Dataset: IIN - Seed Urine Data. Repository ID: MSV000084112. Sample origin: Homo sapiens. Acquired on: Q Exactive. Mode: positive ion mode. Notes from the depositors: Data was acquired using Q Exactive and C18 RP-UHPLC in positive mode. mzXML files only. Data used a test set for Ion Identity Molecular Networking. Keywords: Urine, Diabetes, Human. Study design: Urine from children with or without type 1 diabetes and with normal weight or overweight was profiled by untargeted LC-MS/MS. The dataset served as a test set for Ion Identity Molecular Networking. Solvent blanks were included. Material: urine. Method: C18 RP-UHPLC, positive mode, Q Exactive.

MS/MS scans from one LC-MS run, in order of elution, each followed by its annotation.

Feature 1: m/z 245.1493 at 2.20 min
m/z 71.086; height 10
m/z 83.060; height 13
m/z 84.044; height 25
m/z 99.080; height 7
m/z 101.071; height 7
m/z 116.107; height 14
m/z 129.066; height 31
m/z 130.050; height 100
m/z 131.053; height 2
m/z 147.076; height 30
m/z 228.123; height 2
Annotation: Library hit: CCCCCC(=O)NC(CCC(N)=O)C(=O)O; C11H20N2O4; [M+H]+.
Annotated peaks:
228.123 = C11H18NO4+ (loss of NH3)
147.076 = C5H11N2O3+ (loss of C6H10O)
130.050 = C5H8NO3+ (loss of C6H13NO)
129.066 = C5H9N2O2+ (loss of C6H12O2)
116.107 = C6H14NO+ (loss of C5H7NO3)
101.071 = C4H9N2O+ (loss of C7H12O3)
99.080 = C6H11O+ (loss of C5H10N2O3)
84.044 = C4H6NO+ (loss of C7H15NO3)
83.060 = C4H7N2+ (loss of C7H14O4)
71.086 = C5H11+ (loss of C6H10N2O4)

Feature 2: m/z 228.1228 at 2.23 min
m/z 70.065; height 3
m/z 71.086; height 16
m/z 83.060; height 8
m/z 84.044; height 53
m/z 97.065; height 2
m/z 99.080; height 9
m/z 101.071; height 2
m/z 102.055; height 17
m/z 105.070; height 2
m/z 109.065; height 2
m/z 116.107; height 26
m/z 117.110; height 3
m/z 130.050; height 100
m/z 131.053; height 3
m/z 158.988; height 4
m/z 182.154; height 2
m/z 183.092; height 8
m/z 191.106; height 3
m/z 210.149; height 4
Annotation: The ion is C11H18NO4+. Confidence 1.00.
Annotated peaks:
130.050 = C5H8NO3+ (loss of C6H10O)
116.107 = C6H14NO+ (loss of C5H4O3)
102.055 = C4H8NO2+ (loss of C7H10O2)
99.080 = C6H11O+ (loss of C5H7NO3)
84.044 = C4H6NO+ (loss of C7H12O3)
71.086 = C5H11+ (loss of C6H7NO4)

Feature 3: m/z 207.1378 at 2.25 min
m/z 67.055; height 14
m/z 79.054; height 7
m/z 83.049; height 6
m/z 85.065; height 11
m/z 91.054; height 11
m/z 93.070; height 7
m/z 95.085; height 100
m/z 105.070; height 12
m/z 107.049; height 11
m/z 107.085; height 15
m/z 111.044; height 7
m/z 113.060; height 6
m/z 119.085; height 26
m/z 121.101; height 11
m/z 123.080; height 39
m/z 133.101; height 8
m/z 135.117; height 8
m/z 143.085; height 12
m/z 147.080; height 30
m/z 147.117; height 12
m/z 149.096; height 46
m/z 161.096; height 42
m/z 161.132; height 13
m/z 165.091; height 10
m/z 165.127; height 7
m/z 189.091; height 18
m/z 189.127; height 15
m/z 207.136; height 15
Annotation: The ion is C13H19O2+. Confidence 1.00.
Annotated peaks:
207.136 = C13H19O2+ precursor
189.127 = C13H17O+ (loss of H2O)
165.127 = C11H17O+ (loss of C2H2O)
165.091 = C10H13O2+ (loss of C3H6)
161.132 = C12H17+ (loss of CH2O2)
161.096 = C11H13O+ (loss of C2H6O)
149.096 = C10H13O+ (loss of C3H6O)
147.117 = C11H15+ (loss of C2H4O2)
147.080 = C10H11O+ (loss of C3H8O)
143.085 = C11H11+ (loss of C2H8O2)
135.117 = C10H15+ (loss of C3H4O2)
133.101 = C10H13+ (loss of C3H6O2)
123.080 = C8H11O+ (loss of C5H8O)
121.101 = C9H13+ (loss of C4H6O2)
119.085 = C9H11+ (loss of C4H8O2)
113.060 = C6H9O2+ (loss of C7H10)
111.044 = C6H7O2+ (loss of C7H12)
107.085 = C8H11+ (loss of C5H8O2)
107.049 = C7H7O+ (loss of C6H12O)
105.070 = C8H9+ (loss of C5H10O2)
95.085 = C7H11+ (loss of C6H8O2)
93.070 = C7H9+ (loss of C6H10O2)
91.054 = C7H7+ (loss of C6H12O2)
85.065 = C5H9O+ (loss of C8H10O)
83.049 = C5H7O+ (loss of C8H12O)
79.054 = C6H7+ (loss of C7H12O2)
67.055 = C5H7+ (loss of C8H12O2)

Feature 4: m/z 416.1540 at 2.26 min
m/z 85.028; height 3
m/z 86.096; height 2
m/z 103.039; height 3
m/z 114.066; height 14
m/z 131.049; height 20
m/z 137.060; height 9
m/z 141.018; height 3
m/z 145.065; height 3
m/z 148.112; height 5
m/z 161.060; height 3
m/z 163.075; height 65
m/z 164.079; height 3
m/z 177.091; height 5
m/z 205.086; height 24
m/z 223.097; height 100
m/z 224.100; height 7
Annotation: C18H26NO10+; most likely C18H22O10 as [M+NH4]+. No structure assigned. Class: Organooxygen compounds. Confidence 0.99.
Chance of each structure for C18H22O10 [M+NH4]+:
COc1cc(CC2CCC(=O)O2)ccc1OC1OC(C(=O)O)C(O)C(O)C1O 25%
COc1ccc(CC2CCC(=O)O2)cc1OC1OC(C(=O)O)C(O)C(O)C1O 7%
other 68%
Annotated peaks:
223.097 = C12H15O4+ (loss of C6H11NO6)
205.086 = C12H13O3+
177.091 = C11H13O2+
163.075 = C10H11O2+
137.060 = C8H9O2+
131.049 = C9H7O+

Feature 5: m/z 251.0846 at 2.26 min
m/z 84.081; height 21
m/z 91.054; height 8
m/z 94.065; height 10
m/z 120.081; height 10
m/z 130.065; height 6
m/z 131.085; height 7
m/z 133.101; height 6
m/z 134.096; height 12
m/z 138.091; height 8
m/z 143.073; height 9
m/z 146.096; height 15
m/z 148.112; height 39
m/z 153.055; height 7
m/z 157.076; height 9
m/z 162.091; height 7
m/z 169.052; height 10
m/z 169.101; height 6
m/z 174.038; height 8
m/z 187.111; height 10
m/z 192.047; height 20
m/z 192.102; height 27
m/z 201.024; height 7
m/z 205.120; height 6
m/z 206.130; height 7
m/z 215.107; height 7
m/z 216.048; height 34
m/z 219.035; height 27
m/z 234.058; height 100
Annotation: C12H15N2O2S+; most likely C12H14N2O2S as [M+H]+. No structure assigned. Confidence 0.84.
Annotated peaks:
234.058 = C12H12NO2S+ (loss of NH3)
219.035 = C11H9NO2S+•
216.048 = C12H10NOS+ (loss of H2O + NH3)
192.102 = C11H14NO2+ (loss of CHNS)
192.047 = C10H10NOS+ (loss of C2H5NO)
174.038 = C10H8NS+ (loss of C2H7NO2)
169.052 = C11H7NO+•
162.091 = C10H12NO+ (loss of C2H3NOS)
157.076 = C10H9N2+ (loss of C2H6O2S)
148.112 = C10H14N+ (loss of C2HNO2S)
146.096 = C10H12N+ (loss of C2H3NO2S)
138.091 = C8H12NO+ (loss of C4H3NOS)
134.096 = C9H12N+ (loss of C3H3NO2S)
133.101 = C10H13+ (loss of C2H2N2O2S)
131.085 = C10H11+ (loss of C2H4N2O2S)
130.065 = C9H8N+ (loss of C3H7NO2S)
120.081 = C8H10N+ (loss of C4H5NO2S)
94.065 = C6H8N+ (loss of C6H7NO2S)
91.054 = C7H7+ (loss of C5H8N2O2S)
84.081 = C5H10N+ (loss of C7H5NO2S)

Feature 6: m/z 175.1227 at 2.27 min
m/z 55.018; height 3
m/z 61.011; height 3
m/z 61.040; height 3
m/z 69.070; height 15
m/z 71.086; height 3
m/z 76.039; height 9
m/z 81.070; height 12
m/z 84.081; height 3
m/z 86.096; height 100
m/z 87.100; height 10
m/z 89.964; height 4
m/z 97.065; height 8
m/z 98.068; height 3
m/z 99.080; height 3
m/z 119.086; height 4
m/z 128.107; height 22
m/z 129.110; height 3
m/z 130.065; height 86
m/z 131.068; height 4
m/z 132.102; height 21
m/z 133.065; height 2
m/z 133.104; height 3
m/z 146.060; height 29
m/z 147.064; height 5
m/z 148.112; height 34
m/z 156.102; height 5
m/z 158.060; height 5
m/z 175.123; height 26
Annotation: C11H15N2+; most likely C11H14N2 as [M+H]+. No structure assigned. Confidence 0.93.
Chance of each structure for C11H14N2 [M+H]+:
Gramine, CN(C)Cc1c[nH]c2ccccc12 35%
other 65%
Annotated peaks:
175.123 = C11H15N2+ precursor
148.112 = C10H14N+ (loss of HCN)
130.065 = C9H8N+ (loss of C2H7N)
119.086 = C9H11+ (loss of C2H4N2)
86.096 = C5H12N+ (loss of C6H3N)
81.070 = C6H9+ (loss of C5H6N2)
69.070 = C5H9+ (loss of C6H6N2)

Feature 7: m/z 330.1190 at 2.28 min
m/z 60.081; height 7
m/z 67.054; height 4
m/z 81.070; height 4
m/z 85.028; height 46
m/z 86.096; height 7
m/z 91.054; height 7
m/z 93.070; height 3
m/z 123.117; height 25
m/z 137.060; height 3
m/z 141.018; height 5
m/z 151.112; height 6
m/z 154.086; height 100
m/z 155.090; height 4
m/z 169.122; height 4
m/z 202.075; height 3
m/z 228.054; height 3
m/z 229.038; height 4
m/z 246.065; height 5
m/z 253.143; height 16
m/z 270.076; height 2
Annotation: C14H20NO8+; most likely C14H19NO8 as [M+H]+. No structure assigned. Confidence 0.91.
Annotated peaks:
169.122 = C10H17O2+ (loss of C4H3NO6)
154.086 = C8H12NO2+ (loss of C6H8O6)
151.112 = C10H15O+ (loss of C4H5NO7)
141.018 = C6H5O4+ (loss of C8H15NO4)
123.117 = C9H15+
91.054 = C7H7+
86.096 = C5H12N+
85.028 = C4H5O2+
60.081 = C3H10N+

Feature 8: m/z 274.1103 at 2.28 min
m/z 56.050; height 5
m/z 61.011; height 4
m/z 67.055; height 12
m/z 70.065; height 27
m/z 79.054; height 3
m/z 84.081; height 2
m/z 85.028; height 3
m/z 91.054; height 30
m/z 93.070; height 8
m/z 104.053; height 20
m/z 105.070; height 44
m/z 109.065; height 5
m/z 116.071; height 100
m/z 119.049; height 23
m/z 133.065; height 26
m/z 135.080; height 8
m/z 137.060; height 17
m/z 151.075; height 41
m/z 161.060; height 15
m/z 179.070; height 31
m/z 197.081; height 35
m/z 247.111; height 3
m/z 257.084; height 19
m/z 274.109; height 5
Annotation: Tentative composition C12H20NO4S+. Confidence 0.73.
Annotated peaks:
274.109 = C12H20NO4S+ precursor
257.084 = C12H17O4S+ (loss of NH3)
197.081 = C10H13O4+ (loss of C2H7NS)
179.070 = C10H11O3+ (loss of C2H9NOS)
161.060 = C10H9O2+ (loss of C2H11NO2S)
151.075 = C9H11O2+ (loss of C3H9NO2S)
137.060 = C8H9O2+ (loss of C4H11NO2S)
135.080 = C9H11O+ (loss of C3H9NO3S)
133.065 = C9H9O+ (loss of C3H11NO3S)
119.049 = C8H7O+ (loss of C4H13NO3S)
116.071 = C5H10NO2+ (loss of C7H10O2S)
109.065 = C7H9O+ (loss of C5H11NO3S)
105.070 = C8H9+ (loss of C4H11NO4S)
104.053 = C4H10NS+ (loss of C8H10O4)
93.070 = C7H9+ (loss of C5H11NO4S)
91.054 = C7H7+ (loss of C5H13NO4S)
70.065 = C4H8N+
67.055 = C5H7+
56.050 = C3H6N+

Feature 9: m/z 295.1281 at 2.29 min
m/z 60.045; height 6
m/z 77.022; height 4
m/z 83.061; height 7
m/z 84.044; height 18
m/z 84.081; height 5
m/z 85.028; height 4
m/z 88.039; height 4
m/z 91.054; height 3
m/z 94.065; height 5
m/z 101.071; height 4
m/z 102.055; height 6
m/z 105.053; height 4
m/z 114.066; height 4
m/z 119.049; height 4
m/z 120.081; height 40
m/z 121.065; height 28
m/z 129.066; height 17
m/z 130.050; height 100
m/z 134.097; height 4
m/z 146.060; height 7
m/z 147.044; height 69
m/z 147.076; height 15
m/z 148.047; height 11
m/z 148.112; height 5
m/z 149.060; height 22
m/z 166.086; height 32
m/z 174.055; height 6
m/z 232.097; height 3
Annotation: Level 3: related to FA 9:4 amide of glutamine, with +O (+15.9949 Da). Likely C14H18N2O5, observed as [M+H]+. Probably an extra oxygen (hydroxylated or oxidized form); the site is not known. The link is tentative.
Annotated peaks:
166.086 = C9H12NO2+ (loss of C5H7NO3)
149.060 = C9H9O2+ (loss of C5H10N2O3)
147.076 = C5H11N2O3+ (loss of C9H8O2)
147.044 = C9H7O2+ (loss of C5H12N2O3)
130.050 = C5H8NO3+ (loss of C9H11NO2)
129.066 = C5H9N2O2+ (loss of C9H10O3)
121.065 = C8H9O+ (loss of C6H10N2O4)
120.081 = C8H10N+ (loss of C6H9NO5)
102.055 = C4H8NO2+ (loss of C10H11NO3)
101.071 = C4H9N2O+ (loss of C10H10O4)
91.054 = C7H7+
84.081 = C5H10N+
84.044 = C4H6NO+
83.061 = C4H7N2+

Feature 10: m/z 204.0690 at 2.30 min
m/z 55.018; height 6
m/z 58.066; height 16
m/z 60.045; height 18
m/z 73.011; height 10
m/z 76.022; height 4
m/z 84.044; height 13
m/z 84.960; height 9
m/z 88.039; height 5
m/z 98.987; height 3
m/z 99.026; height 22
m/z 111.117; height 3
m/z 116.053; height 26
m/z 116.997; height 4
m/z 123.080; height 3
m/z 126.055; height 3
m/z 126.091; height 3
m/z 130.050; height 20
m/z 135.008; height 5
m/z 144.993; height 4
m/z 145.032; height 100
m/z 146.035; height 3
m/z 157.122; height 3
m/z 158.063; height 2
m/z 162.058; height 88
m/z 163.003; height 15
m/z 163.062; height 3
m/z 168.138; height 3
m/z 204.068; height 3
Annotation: The ion is C8H14NO3S+. Class: Carboxylic acids and derivatives. Confidence 1.00.
Annotated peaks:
204.068 = C8H14NO3S+ precursor
162.058 = C6H12NO2S+ (loss of C2H2O)
145.032 = C6H9O2S+ (loss of C2H5NO)
130.050 = C5H8NO3+ (loss of C3H6S)
116.053 = C5H10NS+ (loss of C3H4O3)
99.026 = C5H7S+ (loss of C3H7NO3)
88.039 = C3H6NO2+ (loss of C5H8OS)
84.044 = C4H6NO+ (loss of C4H8O2S)
73.011 = C3H5S+ (loss of C5H9NO3)
60.045 = C2H6NO+ (loss of C6H8O2S)
58.066 = C3H8N+ (loss of C5H6O3S)
55.018 = C3H3O+ (loss of C5H11NO2S)

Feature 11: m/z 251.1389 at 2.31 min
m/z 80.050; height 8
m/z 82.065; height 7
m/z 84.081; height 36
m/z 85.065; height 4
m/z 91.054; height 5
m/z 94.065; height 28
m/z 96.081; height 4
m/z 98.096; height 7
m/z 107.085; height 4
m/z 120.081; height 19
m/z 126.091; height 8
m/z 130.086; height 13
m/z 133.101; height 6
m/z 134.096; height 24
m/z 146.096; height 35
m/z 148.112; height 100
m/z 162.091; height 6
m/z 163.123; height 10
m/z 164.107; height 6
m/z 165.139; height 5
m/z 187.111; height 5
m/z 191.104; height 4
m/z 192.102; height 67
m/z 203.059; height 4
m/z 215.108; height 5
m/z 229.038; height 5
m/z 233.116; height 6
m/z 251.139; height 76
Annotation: The ion is C13H19N2O3+. Confidence 0.96.
Annotated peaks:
251.139 = C13H19N2O3+ precursor
192.102 = C11H14NO2+ (loss of C2H5NO)
165.139 = C10H17N2+ (loss of C3H2O3)
164.107 = C10H14NO+ (loss of C3H5NO2)
163.123 = C10H15N2+ (loss of C3H4O3)
162.091 = C10H12NO+ (loss of C3H7NO2)
148.112 = C10H14N+ (loss of C3H5NO3)
146.096 = C10H12N+ (loss of C3H7NO3)
134.096 = C9H12N+ (loss of C4H7NO3)
133.101 = C10H13+ (loss of C3H6N2O3)
130.086 = C6H12NO2+ (loss of C7H7NO)
126.091 = C7H12NO+ (loss of C6H7NO2)
120.081 = C8H10N+ (loss of C5H9NO3)
107.085 = C8H11+ (loss of C5H8N2O3)
98.096 = C6H12N+ (loss of C7H7NO3)
96.081 = C6H10N+ (loss of C7H9NO3)
94.065 = C6H8N+ (loss of C7H11NO3)
91.054 = C7H7+ (loss of C6H12N2O3)
85.065 = C5H9O+ (loss of C8H10N2O2)
84.081 = C5H10N+ (loss of C8H9NO3)
82.065 = C5H8N+ (loss of C8H11NO3)
80.050 = C5H6N+ (loss of C8H13NO3)

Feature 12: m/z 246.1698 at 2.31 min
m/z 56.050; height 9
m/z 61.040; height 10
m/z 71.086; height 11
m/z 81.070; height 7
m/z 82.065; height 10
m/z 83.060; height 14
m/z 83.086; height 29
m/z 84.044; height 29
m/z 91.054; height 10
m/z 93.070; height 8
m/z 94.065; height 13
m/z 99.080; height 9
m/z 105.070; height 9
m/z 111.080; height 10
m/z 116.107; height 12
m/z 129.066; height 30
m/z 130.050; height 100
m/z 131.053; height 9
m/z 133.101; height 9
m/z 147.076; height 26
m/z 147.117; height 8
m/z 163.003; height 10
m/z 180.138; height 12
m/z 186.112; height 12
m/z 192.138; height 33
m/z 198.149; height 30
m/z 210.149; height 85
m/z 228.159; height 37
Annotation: The ion is C12H24NO4+. Confidence 0.99.
Annotated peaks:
228.159 = C12H22NO3+ (loss of H2O)
210.149 = C12H20NO2+ (loss of 2 H2O)
198.149 = C11H20NO2+ (loss of CH4O2)
192.138 = C12H18NO+ (loss of 3 H2O)
186.112 = C9H16NO3+ (loss of C3H8O)
180.138 = C11H18NO+ (loss of CH6O3)
147.117 = C11H15+ (loss of CH9NO4)
133.101 = C10H13+ (loss of C2H11NO4)
130.050 = C5H8NO3+ (loss of C7H16O)
116.107 = C6H14NO+ (loss of C6H10O3)
111.080 = C7H11O+ (loss of C5H13NO3)
105.070 = C8H9+ (loss of C4H15NO4)
99.080 = C6H11O+ (loss of C6H13NO3)
94.065 = C6H8N+ (loss of C6H16O4)
93.070 = C7H9+ (loss of C5H15NO4)
91.054 = C7H7+ (loss of C5H17NO4)
84.044 = C4H6NO+ (loss of C8H18O3)
83.086 = C6H11+ (loss of C6H13NO4)
82.065 = C5H8N+ (loss of C7H16O4)
81.070 = C6H9+ (loss of C6H15NO4)
71.086 = C5H11+ (loss of C7H13NO4)
56.050 = C3H6N+ (loss of C9H18O4)
